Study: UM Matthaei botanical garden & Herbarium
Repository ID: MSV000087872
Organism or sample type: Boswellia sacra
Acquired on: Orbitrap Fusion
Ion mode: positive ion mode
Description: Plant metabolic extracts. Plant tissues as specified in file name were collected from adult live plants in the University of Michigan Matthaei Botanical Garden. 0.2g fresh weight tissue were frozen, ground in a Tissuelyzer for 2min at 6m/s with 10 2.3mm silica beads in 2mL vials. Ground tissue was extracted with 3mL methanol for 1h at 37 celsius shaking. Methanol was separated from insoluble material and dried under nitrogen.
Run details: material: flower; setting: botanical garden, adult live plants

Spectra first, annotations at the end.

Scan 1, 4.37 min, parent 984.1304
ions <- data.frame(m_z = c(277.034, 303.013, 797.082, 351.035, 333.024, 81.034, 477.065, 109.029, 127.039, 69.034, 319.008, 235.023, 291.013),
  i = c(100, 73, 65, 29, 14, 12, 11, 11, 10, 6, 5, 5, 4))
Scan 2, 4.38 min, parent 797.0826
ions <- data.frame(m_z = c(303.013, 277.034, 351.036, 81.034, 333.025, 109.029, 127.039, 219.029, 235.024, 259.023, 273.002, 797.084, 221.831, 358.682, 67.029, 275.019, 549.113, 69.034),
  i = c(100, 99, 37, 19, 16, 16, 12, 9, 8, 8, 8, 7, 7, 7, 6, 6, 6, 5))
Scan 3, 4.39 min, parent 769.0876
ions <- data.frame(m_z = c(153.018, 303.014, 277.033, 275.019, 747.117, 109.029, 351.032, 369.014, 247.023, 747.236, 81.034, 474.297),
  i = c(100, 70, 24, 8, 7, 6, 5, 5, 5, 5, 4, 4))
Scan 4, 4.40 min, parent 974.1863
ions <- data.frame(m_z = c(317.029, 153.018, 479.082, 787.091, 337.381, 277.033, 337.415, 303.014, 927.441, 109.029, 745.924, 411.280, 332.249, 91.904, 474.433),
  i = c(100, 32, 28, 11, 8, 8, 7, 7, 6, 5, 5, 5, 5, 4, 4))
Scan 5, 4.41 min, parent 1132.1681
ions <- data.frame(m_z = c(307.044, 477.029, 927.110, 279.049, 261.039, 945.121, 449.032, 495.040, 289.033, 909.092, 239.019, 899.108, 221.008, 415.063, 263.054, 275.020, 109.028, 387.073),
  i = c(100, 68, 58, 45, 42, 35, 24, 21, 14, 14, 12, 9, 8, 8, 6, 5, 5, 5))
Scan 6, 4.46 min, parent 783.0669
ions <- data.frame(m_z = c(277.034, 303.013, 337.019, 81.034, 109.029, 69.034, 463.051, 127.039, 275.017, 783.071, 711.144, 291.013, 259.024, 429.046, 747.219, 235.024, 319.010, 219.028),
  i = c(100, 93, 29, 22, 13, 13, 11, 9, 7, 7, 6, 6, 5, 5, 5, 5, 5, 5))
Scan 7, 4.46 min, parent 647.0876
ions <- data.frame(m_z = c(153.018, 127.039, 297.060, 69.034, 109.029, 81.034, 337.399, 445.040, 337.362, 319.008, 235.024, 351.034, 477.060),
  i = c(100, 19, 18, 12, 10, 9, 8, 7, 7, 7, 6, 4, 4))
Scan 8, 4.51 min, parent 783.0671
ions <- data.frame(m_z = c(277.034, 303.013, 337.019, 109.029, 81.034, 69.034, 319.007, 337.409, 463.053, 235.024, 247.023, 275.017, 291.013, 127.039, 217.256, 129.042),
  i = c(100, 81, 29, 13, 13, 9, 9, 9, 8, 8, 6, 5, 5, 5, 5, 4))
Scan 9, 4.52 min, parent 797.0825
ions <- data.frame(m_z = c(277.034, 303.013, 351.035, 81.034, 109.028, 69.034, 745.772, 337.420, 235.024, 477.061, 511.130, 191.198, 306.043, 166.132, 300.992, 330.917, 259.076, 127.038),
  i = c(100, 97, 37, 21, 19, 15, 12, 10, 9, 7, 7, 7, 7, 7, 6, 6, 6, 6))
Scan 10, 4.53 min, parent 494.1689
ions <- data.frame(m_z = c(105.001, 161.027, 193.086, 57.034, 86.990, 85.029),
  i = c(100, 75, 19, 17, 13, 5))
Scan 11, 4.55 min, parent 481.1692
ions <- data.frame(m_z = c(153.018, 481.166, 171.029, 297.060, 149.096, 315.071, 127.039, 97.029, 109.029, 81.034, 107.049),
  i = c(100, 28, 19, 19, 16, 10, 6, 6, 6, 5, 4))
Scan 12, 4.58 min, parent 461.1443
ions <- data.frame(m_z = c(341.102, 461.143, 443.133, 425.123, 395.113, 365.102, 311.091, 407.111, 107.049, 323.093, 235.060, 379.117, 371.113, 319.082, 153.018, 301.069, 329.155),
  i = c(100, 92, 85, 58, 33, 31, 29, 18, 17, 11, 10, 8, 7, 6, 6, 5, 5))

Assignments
1 (984.1304): Composition C42H34NO27+; not identified further. Likely class: Tannins. Estimated probability 0.98.
Ranked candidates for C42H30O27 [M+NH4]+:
- COC(=O)C(=O)CC1C(=O)OC2C3COC(=O)c4cc(O)c(O)c(O)c4-c4c(cc(O)c(O)c4O)C(=O)OC2C(OC(=O)c2cc(O)c(O)c4c2C1C(=O)O4)C(OC(=O)c1cc(O)c(O)c(O)c1)O3, p=8%
- COC(=O)C1(O)C(=O)C2=C3C(=O)OC(C2O)C(C2OC(=O)c4cc(O)c(O)c(O)c4-c4c(cc(O)c(O)c4O)C(=O)OCC2OC(=O)c2cc(O)c(O)c(O)c2)OC(=O)c2cc(O)c(O)c(O)c2C31, p=4%
- other, p=88%
Annotated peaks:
- 69.034 C4H5O+
- 81.034 C5H5O+
- 109.029 C6H5O2+
- 235.023 C11H7O6+
- 277.034 C13H9O7+
- 291.013 C13H7O8+
- 333.024 C15H9O9+
- 351.035 C15H11O10+
- 477.065 C21H17O13+
- 797.082 C35H25O22+
2 (797.0826): Composition C35H25O22+; not identified further. Likely class: Tannins. Estimated probability 0.96.
Annotated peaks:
- 69.034 C4H5O+
- 81.034 C5H5O+
- 109.029 C6H5O2+
- 219.029 C11H7O5+
- 235.024 C11H7O6+
- 259.023 C13H7O6+
- 275.019 C13H7O7+
- 277.034 C13H9O7+
- 333.025 C15H9O9+
- 351.036 C15H11O10+
- 797.084 precursor
3 (769.0876): Composition C34H25O21+; not identified further. Likely class: Tannins. Estimated probability 0.98.
Annotated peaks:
- 81.034 C5H5O+
- 109.029 C6H5O2+
- 153.018 C7H5O4+
- 247.023 C12H7O6+
- 275.019 C13H7O7+
- 277.033 C13H9O7+
4 (974.1863): Unassigned.
5 (1132.1681): Unknown.
6 (783.0669): Composition C34H23O22+; not identified further. Likely class: Tannins.
Annotated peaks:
- 69.034 C4H5O+
- 81.034 C5H5O+
- 109.029 C6H5O2+
- 219.028 C11H7O5+
- 235.024 C11H7O6+
- 259.024 C13H7O6+
- 277.034 C13H9O7+
- 291.013 C13H7O8+
- 337.019 C14H9O10+
- 429.046 C20H13O11+
- 463.051 C20H15O13+
- 783.071 precursor
7 (647.0876): Composition C28H23O18+; not identified further. Estimated probability 0.98.
Annotated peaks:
- 69.034 C4H5O+
- 81.034 C5H5O+
- 109.029 C6H5O2+
- 153.018 C7H5O4+
- 235.024 C11H7O6+
- 297.060 C13H13O8+
- 351.034 C15H11O10+
- 445.040 C20H13O12+
8 (783.0671): Composition C34H23O22+; not identified further. Likely class: Tannins. Estimated probability 0.99.
Annotated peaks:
- 69.034 C4H5O+
- 81.034 C5H5O+
- 109.029 C6H5O2+
- 235.024 C11H7O6+
- 277.034 C13H9O7+
- 291.013 C13H7O8+
- 337.019 C14H9O10+
9 (797.0825): Composition C35H25O22+; not identified further. Likely class: Tannins.
Annotated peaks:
- 69.034 C4H5O+
- 81.034 C5H5O+
- 109.028 C6H5O2+
- 235.024 C11H7O6+
- 259.076 C18H11O2+
- 277.034 C13H9O7+
- 351.035 C15H11O10+
10 (494.1689): Formula C20H28O11S ([M+NH4]+), rings plus double bonds: 7. No structure assigned.
Annotated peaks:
- 57.034 C3H5O+
- 85.029 C4H5O2+
- 86.990 C3H3OS+
- 105.001 C3H5O2S+
- 161.027 C6H9O3S+
- 193.086 C11H13O3+
11 (481.1692): Composition C23H29O11+; not identified further. Estimated probability 0.99.
Annotated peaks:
- 81.034 C5H5O+
- 97.029 C5H5O2+
- 107.049 C7H7O+
- 109.029 C6H5O2+
- 149.096 C10H13O+
- 153.018 C7H5O4+
- 171.029 C7H7O5+
- 297.060 C13H13O8+
- 315.071 C13H15O9+
- 481.166 precursor
12 (461.1443): Composition C23H25O10+; not identified further.
Annotated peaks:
- 107.049 C7H7O+
- 153.018 C7H5O4+
- 235.060 C12H11O5+
- 311.091 C18H15O5+
- 319.082 C16H15O7+
- 341.102 C19H17O6+
- 365.102 C21H17O6+
- 371.113 C20H19O7+
- 379.117 C22H19O6+
- 395.113 C22H19O7+
- 407.111 C23H19O7+
- 425.123 C23H21O8+
- 443.133 C23H23O9+
- 461.143 precursor
